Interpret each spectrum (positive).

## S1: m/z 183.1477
156.138 = 999 <C9H18NO+>, 72.083 = 388, 183.147 = 368 <C10H19N2O+ (precursor)>, 157.140 = 82
Identity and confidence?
Ion C10H19N2O+, likely [M+H]+ of C10H18N2O; structure open. Retention time: 1.7 min.
Candidates, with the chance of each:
- N-(1-cyano-2-methylpropyl)-3-methylbutanamide, CC(C)CC(=O)NC(C#N)C(C)C as [M+H]+, p=0.08
- Valrocemide, CCCC(CCC)C(=O)NCC(N)=O as [M+H-H2O]+, p=0.04
- N-(1-cyano-2-methylpropyl)-2,2-dimethylpropanamide, CC(C)C(C#N)NC(=O)C(C)(C)C as [M+H]+, p=0.04
- other, p=0.84

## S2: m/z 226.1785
173.132 = 999 <C13H17+>, 226.179 = 763 <C13H24NO2+ (precursor)>, 209.152 = 546 <C13H21O2+>, 191.141 = 480 <C13H19O+>, 95.087 = 319, 163.146 = 303, 107.086 = 232 <C8H11+>, 131.085 = 193 <C10H11+>, 208.168 = 151 <C13H22NO+>, 81.073 = 137, 147.114 = 125, 93.071 = 116 <C7H9+>, 174.137 = 94, 109.104 = 84, 121.103 = 81, 105.070 = 75 <C8H9+>, 181.157 = 74 <C12H21O+>, 180.175 = 69 <C12H22N+>, 149.132 = 63 <C11H17+>, 97.063 = 61 <C6H9O+>, 167.044 = 60, 192.144 = 54, 111.079 = 45 <C7H11O+>, 132.093 = 41, 117.070 = 35, 114.101 = 35, 210.153 = 34, 164.149 = 34
Annotation?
The ion is C13H24NO2+. Retention time: 9.0 min.

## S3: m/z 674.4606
545.311 = 999 <C31H45O8+>, 323.184 = 654 <C18H27O5+>, 489.249 = 616 <C27H37O8+>, 433.184 = 426 <C23H29O8+>, 267.123 = 368 <C14H19O5+>, 527.302 = 305, 546.316 = 279, 601.374 = 202 <C35H53O8+>, 471.237 = 183, 490.253 = 164, 415.173 = 113, 324.190 = 112, 379.247 = 106 <C22H35O5+>, 528.304 = 96, 674.462 = 95 <C39H64NO8+ (precursor)>, 434.188 = 85, 547.315 = 69, 602.381 = 45, 583.373 = 43, 472.242 = 42, 639.424 = 35, 219.175 = 30, 163.111 = 30, 268.123 = 30, 491.252 = 29, 657.428 = 27, 416.179 = 26
Identity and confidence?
Ion C39H64NO8+, likely [M+NH4]+ of C39H60O8; structure open. Class: Benzene and substituted derivatives. Retention time: 8.9 min.
Candidates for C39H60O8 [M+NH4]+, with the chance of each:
- CC(C)(C)c1cc(CCC(=O)OCC(CO)(CO)COC(=O)CCc2cc(C(C)(C)C)c(O)c(C(C)(C)C)c2)cc(C(C)(C)C)c1O, p=0.54
- other, p=0.46

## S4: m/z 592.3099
515.263 = 999 <C29H39O8+>, 83.051 = 811, 313.178 = 699 <C20H25O3+>, 295.168 = 654 <C20H23O2+>, 267.175 = 557 <C19H23O+>, 285.183 = 428 <C19H25O2+>, 239.141 = 336 <C17H19O+>, 249.161 = 256 <C19H21+>, 161.097 = 244 <C11H13O+>, 475.231 = 241 <C26H35O8+>, 229.155 = 226, 516.266 = 172, 373.202 = 168, 277.153 = 156, 296.174 = 149, 187.109 = 145, 268.173 = 145 <C11H26NO6+>, 253.161 = 128 <C11H25O6+>, 331.194 = 125, 355.184 = 124, 314.179 = 123, 225.121 = 121, 237.126 = 116 <C17H17O+>, 199.110 = 113 <C14H15O+>, 229.119 = 109 <C15H17O2+>, 123.081 = 108 <C8H11O+>, 151.078 = 105, 257.185 = 103
What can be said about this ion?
Ion C31H46NO10+, likely [M+NH4]+ of C31H42O10; structure open. Retention time: 4.8 min.

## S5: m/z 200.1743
156.138 = 999 <C9H18NO+>, 183.149 = 962 <C10H19N2O+>, 72.084 = 228, 184.152 = 130, 157.140 = 103, 85.066 = 21
Best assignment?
The ion is C10H22N3O+. Retention time: 0.7 min.
Candidates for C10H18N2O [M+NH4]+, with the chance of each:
- N-(1-cyano-2-methylpropyl)-2,2-dimethylpropanamide, CC(C)C(C#N)NC(=O)C(C)(C)C, p=0.16
- N-(2-cyanobutan-2-yl)-2,2-dimethylpropanamide, CCC(C)(C#N)NC(=O)C(C)(C)C, p=0.10
- N-(1-cyanobutyl)-2,2-dimethylpropanamide, CCCC(C#N)NC(=O)C(C)(C)C, p=0.06
- N-(1-cyano-2-methylpropyl)-3-methylbutanamide, CC(C)CC(=O)NC(C#N)C(C)C, p=0.05
- other, p=0.63

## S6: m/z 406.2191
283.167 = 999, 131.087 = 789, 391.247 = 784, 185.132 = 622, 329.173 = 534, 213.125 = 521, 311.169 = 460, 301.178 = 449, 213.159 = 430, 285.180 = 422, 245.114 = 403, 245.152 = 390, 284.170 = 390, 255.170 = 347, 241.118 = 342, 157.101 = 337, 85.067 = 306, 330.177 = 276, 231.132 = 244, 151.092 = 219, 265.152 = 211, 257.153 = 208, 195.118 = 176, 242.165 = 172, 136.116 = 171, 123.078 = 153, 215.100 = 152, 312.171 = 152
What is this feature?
Unassigned. Retention time: 2.7 min.

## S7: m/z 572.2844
433.222 = 999 <C24H33O7+>, 313.179 = 342 <C20H25O3+>, 434.225 = 289, 373.200 = 241 <C22H29O5+>, 187.111 = 223 <C13H15O+>, 285.184 = 213 <C19H25O2+>, 267.174 = 182 <C19H23O+>, 295.168 = 163 <C20H23O2+>, 229.158 = 156 <C16H21O+>, 331.189 = 107 <C20H27O4+>, 495.238 = 105 <C29H35O7+>, 149.096 = 98 <C10H13O+>, 374.204 = 71, 277.150 = 70, 201.126 = 66 <C14H17O+>, 189.127 = 64 <C13H17O+>, 229.121 = 63 <C15H17O2+>, 225.126 = 62 <C16H17O+>, 314.183 = 61, 293.153 = 60 <C20H21O2+>, 105.034 = 56 <C7H5O+>, 227.141 = 56 <C16H19O+>, 257.189 = 54 <C18H25O+>, 177.090 = 50 <C11H13O2+>, 215.141 = 50 <C15H19O+>, 121.101 = 49 <C9H13+>, 239.178 = 48 <C18H23+>, 135.079 = 47 <C9H11O+>
Identity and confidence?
Ion C31H42NO9+, likely [M+NH4]+ of C31H38O9; structure open. Retention time: 3.3 min.

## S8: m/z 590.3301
473.252 = 999 <C27H37O7+>, 313.179 = 331 <C20H25O3+>, 83.051 = 299 <C5H7O+>, 474.255 = 267, 373.198 = 222 <C22H29O5+>, 267.173 = 205 <C19H23O+>, 285.183 = 198 <C19H25O2+>, 295.168 = 120 <C20H23O2+>, 413.232 = 116 <C25H33O5+>, 187.111 = 108 <C13H15O+>, 229.158 = 105 <C16H21O+>, 225.125 = 94 <C16H17O+>, 149.094 = 93, 201.126 = 86 <C14H17O+>, 121.101 = 85 <C9H13+>, 249.161 = 81 <C19H21+>, 257.191 = 80 <C18H25O+>, 227.142 = 76 <C16H19O+>, 135.078 = 72, 374.199 = 69, 331.188 = 68 <C20H27O4+>, 213.124 = 67, 433.223 = 66 <C24H33O7+>, 199.108 = 65, 197.133 = 64 <C15H17+>, 161.096 = 63 <C11H13O+>, 277.152 = 61, 215.140 = 53
Best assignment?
Ion C32H48NO9+, likely [M+NH4]+ of C32H44O9; structure open. Retention time: 5.3 min.
Candidates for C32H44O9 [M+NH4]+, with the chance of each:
- CC=C(C)C(=O)OC1C(C)C(=O)C23CC(C)C(O)C2(C=C(C)C(OC(C)=O)C(OC(=O)C(C)=CC)C2C1C2(C)C)O3, p=0.07
- CC=C(C)C(=O)OC1C(O)C(C)=CC23OC2(CC(C)C3OC(=O)C(C)=CC)C(=O)C(C)C(OC(C)=O)C2C1C2(C)C, p=0.03
- CC=C(C)C(=O)OC1C(C)C(=O)C23CC(C)C(OC(C)=O)C2(C=C(C)C(O)C(OC(=O)C(C)=CC)C2C1C2(C)C)O3 (in silico), p=0.03
- other, p=0.87

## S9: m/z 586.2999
433.221 = 999 <C24H33O7+>, 313.179 = 463 <C20H25O3+>, 187.111 = 331 <C13H15O+>, 229.157 = 327 <C16H21O+>, 285.183 = 316 <C19H25O2+>, 267.173 = 262 <C19H23O+>, 434.225 = 260, 295.170 = 252 <C20H23O2+>, 373.199 = 225 <C22H29O5+>, 331.188 = 177 <C20H27O4+>, 314.181 = 146, 149.097 = 128 <C10H13O+>, 229.120 = 113 <C15H17O2+>, 257.186 = 107, 509.254 = 101 <C30H37O7+>, 215.142 = 93 <C15H19O+>, 189.125 = 92, 257.153 = 86 <C17H21O2+>, 286.183 = 86, 201.124 = 85, 225.162 = 83 <C17H21+>, 225.124 = 81 <C16H17O+>, 177.092 = 75 <C11H13O2+>, 135.080 = 73 <C9H11O+>, 227.139 = 69, 121.101 = 64 <C9H13+>, 239.176 = 63, 249.161 = 61 <C19H21+>
Best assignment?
Ion C32H44NO9+, likely [M+NH4]+ of C32H40O9; structure open. Retention time: 3.4 min.

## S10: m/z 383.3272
191.179 = 999 <C14H23+>, 383.327 = 817 <C27H43O+ (precursor)>, 119.085 = 348 <C9H11+>, 203.178 = 333 <C15H23+>, 175.146 = 313 <C13H19+>, 149.132 = 283 <C11H17+>, 161.131 = 283 <C12H17+>, 189.161 = 265 <C14H21+>, 163.147 = 222 <C12H19+>, 95.087 = 200 <C7H11+>, 365.320 = 184 <C27H41+>, 135.117 = 163 <C10H15+>, 217.190 = 157, 107.086 = 132 <C8H11+>, 162.133 = 132, 159.116 = 130 <C12H15+>, 121.099 = 125 <C9H13+>, 147.114 = 113, 192.180 = 110, 145.101 = 100 <C11H13+>, 187.146 = 97 <C14H19+>, 133.100 = 86 <C10H13+>, 177.121 = 80, 105.071 = 76 <C8H9+>, 193.156 = 69, 85.070 = 68, 109.100 = 66 <C8H13+>, 177.162 = 66 <C13H21+>
Best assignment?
The ion is C27H43O+. Retention time: 8.8 min.

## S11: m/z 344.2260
327.200 = 999 <C14H31O8+>, 133.086 = 549 <C6H13O3+ from *CCOCCOCCO>, 89.061 = 301 <C4H9O2+ from *CCOCCO>, 177.111 = 278 <C8H17O4+ from *CCOCCOCCOCCO>, 328.202 = 153, 239.147 = 70 <C10H23O6+ from *OCCOCCOCCOCCOCCO>, 221.137 = 66, 283.174 = 61 <C12H27O7+ from *OCCOCCOCCOCCOCCOCCO>, 344.227 = 54 <C14H34NO8+ (precursor)>, 134.089 = 41, 178.113 = 30, 329.206 = 22, 165.055 = 20
What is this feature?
[M+NH4]+ of C14H30O8: heptaethylene glycol, OCCOCCOCCOCCOCCOCCOCCO. Retention time: 0.5 min.
Candidates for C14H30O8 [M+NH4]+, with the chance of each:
- heptaethylene glycol, OCCOCCOCCOCCOCCOCCOCCO, p=0.97
- other, p=0.03

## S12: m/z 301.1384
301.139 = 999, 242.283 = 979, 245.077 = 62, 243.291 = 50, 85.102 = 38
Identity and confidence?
No confident match or formula. Retention time: 4.2 min.

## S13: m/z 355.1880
355.190 = 999 <C22H27O4+ (precursor)>, 295.169 = 381 <C20H23O2+>, 313.180 = 145 <C20H25O3+>, 267.174 = 142 <C19H23O+>, 296.167 = 91, 277.157 = 73 <C20H21O+>, 211.109 = 71 <C15H15O+>, 239.113 = 45, 253.116 = 42, 157.064 = 41 <C11H9O+>, 225.127 = 41 <C16H17O+>, 199.076 = 38 <C13H11O2+>, 199.111 = 35 <C14H15O+>, 314.179 = 33, 268.184 = 32, 239.179 = 31 <C18H23+>, 193.103 = 30 <C15H13+>, 278.159 = 28, 197.125 = 26, 209.091 = 26, 237.131 = 22, 109.066 = 19 <C7H9O+>, 197.095 = 19 <C14H13O+>, 239.138 = 19, 227.105 = 19 <C15H15O2+>, 185.098 = 18 <C13H13O+>, 145.101 = 18 <C11H13+>, 107.086 = 18 <C8H11+>
Identity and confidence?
The ion is C22H27O4+. Possibly formed in the source. Retention time: 4.5 min.

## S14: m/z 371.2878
200.127 = 999 <C10H18NO3+>, 182.117 = 842 <C10H16NO2+>, 242.138 = 273 <C12H20NO4+>, 136.112 = 183 <C9H14N+>, 155.106 = 175 <C9H15O2+>, 164.106 = 173 <C10H14NO+>, 201.131 = 123, 312.253 = 108 <C18H34NO3+>, 183.120 = 95, 183.104 = 93, 354.262 = 74 <C20H36NO4+>, 137.095 = 55 <C9H13O+>, 165.089 = 46 <C10H13O2+>, 313.256 = 44, 243.141 = 44, 165.109 = 32, 371.289 = 25 <C20H39N2O4+ (precursor)>, 156.109 = 24, 355.266 = 20
Identity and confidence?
The ion is C20H39N2O4+. Class: Fatty Acyls. Retention time: 5.9 min.

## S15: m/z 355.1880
295.167 = 999 <C20H23O2+>, 267.172 = 270 <C19H23O+>, 296.174 = 243, 103.077 = 206 <C5H11O2+>, 277.156 = 117 <C20H21O+>, 207.115 = 78 <C16H15+>, 225.128 = 76 <C16H17O+>, 188.118 = 72, 239.179 = 64 <C18H23+>, 278.172 = 63, 268.174 = 62, 239.100 = 56, 175.135 = 54, 197.092 = 42, 233.186 = 39, 183.109 = 38, 163.129 = 37, 157.097 = 36, 211.127 = 35, 253.160 = 34, 190.091 = 33, 208.119 = 30, 321.246 = 29, 210.104 = 28, 239.138 = 27, 196.093 = 27, 218.158 = 25, 199.098 = 25
Best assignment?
The ion is C22H27O4+. Retention time: 2.4 min.

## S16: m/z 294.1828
233.132 = 999 <C18H17+>, 294.184 = 542 <C20H24NO+ (precursor)>, 117.070 = 175 <C9H9+>, 234.134 = 167, 105.070 = 167 <C8H9+>, 91.057 = 149, 191.085 = 124 <C15H11+>, 155.085 = 95 <C12H11+>, 218.107 = 48, 205.099 = 39, 179.083 = 26, 118.071 = 22, 129.068 = 22, 192.089 = 20, 178.075 = 20
Identity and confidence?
The ion is C20H24NO+. Retention time: 0.9 min.

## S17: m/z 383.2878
194.117 = 999 <C11H16NO2+>, 212.126 = 932 <C11H18NO3+>, 324.253 = 186 <C19H34NO3+>, 254.139 = 169 <C13H20NO4+>, 176.106 = 162 <C11H14NO+>, 213.129 = 147, 195.120 = 147, 167.106 = 138 <C10H15O2+>, 366.269 = 55, 383.286 = 46 <C21H39N2O4+ (precursor)>, 134.094 = 34, 121.097 = 33, 148.110 = 28, 213.157 = 26, 325.254 = 22, 306.240 = 21
Which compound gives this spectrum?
Ion C21H39N2O4+, likely [M+NH4]+ of C21H35NO4; structure open. Retention time: 6.6 min.

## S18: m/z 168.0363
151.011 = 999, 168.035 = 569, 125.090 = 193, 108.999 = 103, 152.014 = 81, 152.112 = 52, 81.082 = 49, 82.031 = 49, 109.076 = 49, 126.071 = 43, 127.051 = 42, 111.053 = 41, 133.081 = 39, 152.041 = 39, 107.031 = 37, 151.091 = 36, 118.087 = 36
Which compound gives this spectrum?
No annotation. Retention time: 8.8 min.

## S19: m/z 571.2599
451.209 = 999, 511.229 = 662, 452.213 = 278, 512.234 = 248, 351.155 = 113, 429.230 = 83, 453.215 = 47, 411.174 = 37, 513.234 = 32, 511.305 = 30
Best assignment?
Unassigned. Retention time: 2.5 min.

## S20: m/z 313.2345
127.039 = 999 <C6H7O3+>, 99.045 = 330 <C5H7O2+>, 183.100 = 238 <C10H15O3+>, 201.111 = 68 <C10H17O4+>, 128.043 = 67, 100.047 = 28, 71.090 = 26, 184.108 = 26, 168.040 = 23
What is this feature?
Ion C18H33O4+, likely [M+H]+ of C18H32O4; structure open. Retention time: 8.5 min.

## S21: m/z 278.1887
278.190 = 999 <C20H24N+ (precursor)>, 233.132 = 325 <C18H17+>, 117.070 = 122 <C9H9+>, 105.071 = 115 <C8H9+>, 91.056 = 90 <C7H7+ benzyl/tropylium>, 191.085 = 75 <C15H11+>, 234.135 = 55, 155.085 = 43 <C12H11+>, 205.100 = 31 <C16H13+ from *C=C1c2ccccc2CCc2ccccc21>, 218.108 = 28, 179.085 = 23 <C14H11+>, 84.082 = 22 <C5H10N+>, 178.077 = 16, 129.069 = 15 <C10H9+>, 118.073 = 13, 192.090 = 13, 193.100 = 11 <C15H13+>, 207.114 = 8 <C16H15+ from *C=C1c2ccccc2CCc2ccccc21>, 92.059 = 8, 204.092 = 7, 141.068 = 7 <C11H9+>
Identity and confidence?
C20H23N, seen as [M+H]+. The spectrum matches Amitriptyline, CN(C)CCC=C1c2ccccc2CCc2ccccc21 (MSI level 2). Belongs to Dibenzocycloheptenes. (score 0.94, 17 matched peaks). Retention time: 0.8 min.

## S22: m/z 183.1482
156.138 = 999 <C9H18NO+>, 72.084 = 465, 183.148 = 368 <C10H19N2O+ (precursor)>, 157.141 = 95, 85.066 = 43 <C5H9O+>, 98.984 = 27, 73.086 = 24, 127.015 = 20
What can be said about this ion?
Ion C10H19N2O+, likely [M+H]+ of C10H18N2O; structure open. Retention time: 0.7 min.
Candidates, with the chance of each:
- N-(1-cyano-2-methylpropyl)-3-methylbutanamide, CC(C)CC(=O)NC(C#N)C(C)C as [M+H]+, p=0.08
- Valrocemide, CCCC(CCC)C(=O)NCC(N)=O as [M+H-H2O]+, p=0.04
- N-(1-cyano-2-methylpropyl)-2,2-dimethylpropanamide, CC(C)C(C#N)NC(=O)C(C)(C)C as [M+H]+, p=0.04
- other, p=0.84

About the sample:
Source given for the study: eudicotyledons
Instrument: Maxis II q-TOF
Preparation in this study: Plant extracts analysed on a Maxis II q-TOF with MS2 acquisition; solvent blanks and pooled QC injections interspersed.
Material: main branch
Title: Various plant parts
